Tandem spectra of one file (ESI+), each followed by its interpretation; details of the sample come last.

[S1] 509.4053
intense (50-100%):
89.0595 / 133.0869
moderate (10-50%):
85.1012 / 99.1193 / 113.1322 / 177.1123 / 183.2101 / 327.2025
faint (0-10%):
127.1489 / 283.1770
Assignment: Likely formula C27H56O8 ([M+H]+, ion C27H57O8+). Likely class: Organooxygen compounds. (p = 0.97). Elutes at 6.3 min.
Possible structures for C27H56O8 [M+H]+ (probability): CCCCCCCCCCCCCOCCOCCOCCOCCOCCOCCOCCO: 0.13 | CC(C)CCCCCCCCCCOCCOCCOCCOCCOCCOCCOCCO: 0.09 | not listed: 0.78
Annotated peaks: m/z 327.2025 C14H31O8+ | m/z 283.1770 C12H27O7+ | m/z 127.1489 C9H19+ | m/z 113.1322 C8H17+ | m/z 85.1012 C6H13+

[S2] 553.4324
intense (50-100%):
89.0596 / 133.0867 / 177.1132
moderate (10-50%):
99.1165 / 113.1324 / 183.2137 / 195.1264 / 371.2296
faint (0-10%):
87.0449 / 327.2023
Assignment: Likely formula C29H60O9 ([M+H]+, ion C29H61O9+). Likely class: Organooxygen compounds. (p = 0.93). Elutes at 6.3 min.
Possible structures for C29H60O9 [M+H]+ (probability): CCCCCCCCCCCCCOCCOCCOCCOCCOCCOCCOCCOCCO: 0.36 | CC(C)CCCCCCCCCCOCCOCCOCCOCCOCCOCCOCCOCCO: 0.05 | not listed: 0.59
Annotated peaks: m/z 371.2296 C16H35O9+ | m/z 327.2023 C14H31O8+ | m/z 177.1132 C8H17O4+ | m/z 133.0867 C6H13O3+ | m/z 113.1324 C8H17+ | m/z 99.1165 C7H15+ | m/z 89.0596 C4H9O2+ | m/z 87.0449 C4H7O2+

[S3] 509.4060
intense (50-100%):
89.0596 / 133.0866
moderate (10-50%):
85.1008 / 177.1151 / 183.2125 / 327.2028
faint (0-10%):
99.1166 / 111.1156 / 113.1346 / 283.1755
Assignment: Likely formula C27H56O8 ([M+H]+, ion C27H57O8+). (p = 0.97). Elutes at 6.3 min.
Possible structures for C27H56O8 [M+H]+ (probability): CCCCCCCCCCCCCOCCOCCOCCOCCOCCOCCOCCO: 0.13 | CC(C)CCCCCCCCCCOCCOCCOCCOCCOCCOCCOCCO: 0.09 | not listed: 0.78
Annotated peaks: m/z 327.2028 C14H31O8+ | m/z 283.1755 C12H27O7+ | m/z 183.2125 C13H27+ | m/z 99.1166 C7H15+ | m/z 85.1008 C6H13+

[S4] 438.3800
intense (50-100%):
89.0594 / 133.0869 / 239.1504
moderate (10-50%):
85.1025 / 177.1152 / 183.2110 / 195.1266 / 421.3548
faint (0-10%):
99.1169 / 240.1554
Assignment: Likely formula C23H48O6 ([M+NH4]+, ion C23H52NO6+). Likely class: Organooxygen compounds. (p = 0.97). Elutes at 6.3 min.
Possible structures for C23H48O6 [M+NH4]+ (probability): 2-[2-[2-[2-(2-tridecoxyethoxy)ethoxy]ethoxy]ethoxy]ethanol, CCCCCCCCCCCCCOCCOCCOCCOCCOCCO: 0.30 | not listed: 0.70
Annotated peaks: m/z 421.3548 C23H49O6+ loss of NH3 | m/z 239.1504 C10H23O6+ | m/z 183.2110 C13H27+ | m/z 99.1169 C7H15+ | m/z 85.1025 C6H13+

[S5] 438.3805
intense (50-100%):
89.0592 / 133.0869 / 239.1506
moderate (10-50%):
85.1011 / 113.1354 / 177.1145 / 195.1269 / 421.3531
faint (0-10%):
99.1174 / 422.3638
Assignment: Likely formula C23H48O6 ([M+NH4]+, ion C23H52NO6+). (p = 0.96). Elutes at 6.4 min.
Possible structures for C23H48O6 [M+NH4]+ (probability): 2-[2-[2-[2-(2-tridecoxyethoxy)ethoxy]ethoxy]ethoxy]ethanol, CCCCCCCCCCCCCOCCOCCOCCOCCOCCO: 0.30 | not listed: 0.70
Annotated peaks: m/z 421.3531 C23H49O6+ loss of NH3 | m/z 239.1506 C10H23O6+ | m/z 99.1174 C7H15+ | m/z 85.1011 C6H13+

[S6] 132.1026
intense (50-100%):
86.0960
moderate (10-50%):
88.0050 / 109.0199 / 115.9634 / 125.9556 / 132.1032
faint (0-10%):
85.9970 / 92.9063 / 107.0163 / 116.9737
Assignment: Likely formula C6H13NO2 ([M+H]+, ion C6H14NO2+). Likely class: Carboxylic acids and derivatives. (p = 0.94). Elutes at 7.1 min.
Possible structures for C6H13NO2 [M+H]+ (probability): Leucine, CC(C)CC(N)C(=O)O: 0.50 | Isoleucine, CCC(C)C(N)C(=O)O: 0.07 | not listed: 0.43
Annotated peaks: m/z 132.1032 precursor | m/z 86.0960 C5H12N+ loss of CH2O2

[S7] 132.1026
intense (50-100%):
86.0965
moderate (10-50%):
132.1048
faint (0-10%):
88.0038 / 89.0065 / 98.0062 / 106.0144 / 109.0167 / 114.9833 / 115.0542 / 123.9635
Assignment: Likely formula C6H13NO2 ([M+H]+, ion C6H14NO2+). Likely class: Carboxylic acids and derivatives. (p = 0.94). Elutes at 8.2 min.
Possible structures for C6H13NO2 [M+H]+ (probability): Leucine, CC(C)CC(N)C(=O)O: 0.50 | Isoleucine, CCC(C)C(N)C(=O)O: 0.07 | not listed: 0.43
Annotated peaks: m/z 86.0965 C5H12N+ loss of CH2O2

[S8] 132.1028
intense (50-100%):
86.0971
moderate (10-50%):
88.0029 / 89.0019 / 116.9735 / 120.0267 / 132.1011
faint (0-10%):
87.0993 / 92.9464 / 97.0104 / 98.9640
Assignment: Likely formula C6H13NO2 ([M+H]+, ion C6H14NO2+). Likely class: Carboxylic acids and derivatives. (p = 0.94). Elutes at 8.7 min.
Possible structures for C6H13NO2 [M+H]+ (probability): Leucine, CC(C)CC(N)C(=O)O: 0.13 | Isoleucine, CCC(C)C(N)C(=O)O: 0.06 | Norleucine, CCCCC(N)C(=O)O: 0.04 | not listed: 0.77
Annotated peaks: m/z 132.1011 precursor | m/z 86.0971 C5H12N+ loss of CH2O2

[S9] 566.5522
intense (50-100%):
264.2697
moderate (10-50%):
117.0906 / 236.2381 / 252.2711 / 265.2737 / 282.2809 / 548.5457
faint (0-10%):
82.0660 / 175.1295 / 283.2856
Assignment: Fragments are those of a ceramide. Mass fits Cer 18:1;O2/18:0, C36H71NO3, as [M+H]+. Elutes at 9.1 min.
Annotated peaks: m/z 548.5457 C36H70NO2+ loss of H2O | m/z 282.2809 C18H36NO+ | m/z 264.2697 C18H34N+ | m/z 252.2711 C17H34N+ | m/z 236.2381 C16H30N+ | m/z 117.0906 C6H13O2+ | m/z 82.0660 C5H8N+

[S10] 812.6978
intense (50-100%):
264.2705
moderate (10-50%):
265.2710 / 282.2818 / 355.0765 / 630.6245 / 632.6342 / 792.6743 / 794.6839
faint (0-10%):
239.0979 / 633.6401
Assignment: Head-group and chain ions give hexosylceramide: HexCer 18:1;O2/24:0, C48H93NO8, [M+H]+. Elutes at 9.5 min.
Annotated peaks: m/z 632.6342 C42H82NO2+ | m/z 630.6245 C42H80NO2+ | m/z 282.2818 C18H36NO+ | m/z 264.2705 C18H34N+

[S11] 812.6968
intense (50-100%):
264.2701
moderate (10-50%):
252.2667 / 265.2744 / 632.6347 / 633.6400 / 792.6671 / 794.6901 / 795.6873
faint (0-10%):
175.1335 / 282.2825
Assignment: Level 3: HexCer 18:1;O2/24:0 | C48H93NO8 | [M+H]+. Double-bond positions are not determined. Elutes at 9.6 min.
Annotated peaks: m/z 794.6901 C48H92NO7+ loss of H2O | m/z 632.6347 C42H82NO2+ | m/z 264.2701 C18H34N+ | m/z 175.1335 C9H19O3+

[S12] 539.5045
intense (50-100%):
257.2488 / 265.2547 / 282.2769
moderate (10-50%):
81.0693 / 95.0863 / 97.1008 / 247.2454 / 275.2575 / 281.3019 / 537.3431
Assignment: Composition C34H67O4+; not identified further. Likely class: Fatty Acyls. (p = 1.00). Elutes at 9.7 min.
Annotated peaks: m/z 265.2547 C18H33O+ | m/z 257.2488 C16H33O2+ | m/z 97.1008 C7H13+ | m/z 95.0863 C7H11+ | m/z 81.0693 C6H9+

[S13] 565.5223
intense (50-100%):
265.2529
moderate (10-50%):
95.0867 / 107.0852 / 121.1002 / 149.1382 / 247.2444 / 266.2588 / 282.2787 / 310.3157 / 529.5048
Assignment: Composition C36H69O4+; not identified further. Likely class: Fatty Acyls. (p = 1.00). Elutes at 9.7 min.
Annotated peaks: m/z 265.2529 C18H33O+ | m/z 247.2444 C18H31+ | m/z 107.0852 C8H11+ | m/z 95.0867 C7H11+

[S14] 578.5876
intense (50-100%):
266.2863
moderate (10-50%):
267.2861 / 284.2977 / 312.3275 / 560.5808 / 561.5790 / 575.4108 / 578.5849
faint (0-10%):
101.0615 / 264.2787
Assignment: Composition C38H76NO2+; not identified further. (p = 0.93). Elutes at 9.7 min.
Possible structures for C38H75NO2 [M+H]+ (probability): N-[(E,2R)-1-hydroxyoctadec-4-en-2-yl]icosanamide, CCCCCCCCCCCCCC=CCC(CO)NC(=O)CCCCCCCCCCCCCCCCCCC: 0.14 | not listed: 0.86
Annotated peaks: m/z 578.5849 precursor | m/z 560.5808 C38H74NO+ loss of H2O | m/z 312.3275 C20H42NO+ | m/z 266.2863 C18H36N+

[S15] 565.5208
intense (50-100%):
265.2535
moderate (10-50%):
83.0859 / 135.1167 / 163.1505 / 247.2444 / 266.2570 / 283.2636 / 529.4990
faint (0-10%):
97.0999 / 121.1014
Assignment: Composition C36H69O4+; not identified further. (p = 1.00). Elutes at 9.7 min.
Annotated peaks: m/z 529.4990 C36H65O2+ loss of 2 H2O | m/z 283.2636 C18H35O2+ | m/z 265.2535 C18H33O+ | m/z 247.2444 C18H31+ | m/z 135.1167 C10H15+ | m/z 121.1014 C9H13+ | m/z 83.0859 C6H11+

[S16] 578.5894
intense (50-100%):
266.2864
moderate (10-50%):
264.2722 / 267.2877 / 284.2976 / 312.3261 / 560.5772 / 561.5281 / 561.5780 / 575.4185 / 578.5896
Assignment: Composition C38H76NO2+; not identified further. (p = 0.95). Elutes at 9.8 min.
Annotated peaks: m/z 578.5896 precursor | m/z 560.5772 C38H74NO+ loss of H2O | m/z 312.3261 C20H42NO+ | m/z 284.2976 C18H38NO+ | m/z 266.2864 C18H36N+

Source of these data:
Organism: Homo sapiens
Acquired on: maXis
Preparation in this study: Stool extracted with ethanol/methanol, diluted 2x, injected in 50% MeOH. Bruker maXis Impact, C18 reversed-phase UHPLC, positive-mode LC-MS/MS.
Sample metadata: clinical group: vaginal birth; extract: 90% EtOH; treatment: antibiotic use within <1 month; material: stool
Title: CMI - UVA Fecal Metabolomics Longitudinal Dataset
